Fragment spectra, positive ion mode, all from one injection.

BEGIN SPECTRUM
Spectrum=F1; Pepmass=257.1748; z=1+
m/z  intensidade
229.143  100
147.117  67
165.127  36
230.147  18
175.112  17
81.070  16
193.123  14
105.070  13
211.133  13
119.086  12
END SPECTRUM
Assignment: Assigned ions: 229.143 C12H21O4+, 165.127 C11H17O+, 147.117 C11H15+. Likely formula C14H24O4 ([M+H]+, ion C14H25O4+). Confidence 0.96. Observed at 236 s.

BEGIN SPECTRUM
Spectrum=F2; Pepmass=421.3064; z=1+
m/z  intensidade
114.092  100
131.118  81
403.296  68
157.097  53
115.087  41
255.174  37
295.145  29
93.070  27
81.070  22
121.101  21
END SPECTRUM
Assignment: Fragments: 403.296 C24H39N2O3+, 157.097 C7H13N2O2+, 131.118 C6H15N2O+, 115.087 C5H11N2O+, 114.092 C6H12NO+, 93.070 C7H9+. Formula C24H40N2O4 ([M+H]+), rings plus double bonds: 6. No structure assigned. Observed at 237 s.

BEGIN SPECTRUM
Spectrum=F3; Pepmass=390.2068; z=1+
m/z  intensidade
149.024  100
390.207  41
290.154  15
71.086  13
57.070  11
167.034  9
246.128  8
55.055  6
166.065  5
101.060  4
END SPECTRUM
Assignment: Peaks explained: 290.154 C20H20NO+, 149.024 C8H5O3+, 71.086 C5H11+. Precursor ion composition C25H28NO3+; no structure assigned. Observed at 227 s.

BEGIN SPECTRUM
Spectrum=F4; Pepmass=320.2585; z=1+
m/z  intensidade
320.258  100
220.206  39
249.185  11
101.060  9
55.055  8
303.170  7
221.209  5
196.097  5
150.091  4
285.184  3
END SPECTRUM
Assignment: Fragments: 249.185 C16H25O2+, 220.206 C15H26N+, 150.091 C9H12NO+, 101.060 C5H9O2+, 55.055 C4H7+. Ion formula C20H34NO2+; adduct and structure open. Confidence 0.99. Observed at 240 s.

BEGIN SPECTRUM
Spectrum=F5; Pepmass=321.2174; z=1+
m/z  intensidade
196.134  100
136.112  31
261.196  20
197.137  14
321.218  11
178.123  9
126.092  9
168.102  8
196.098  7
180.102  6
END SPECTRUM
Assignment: Peaks explained: 196.134 C11H18NO2+, 136.112 C9H14N+. Tentative composition C18H29N2O3+. Confidence 0.81. Observed at 228 s.

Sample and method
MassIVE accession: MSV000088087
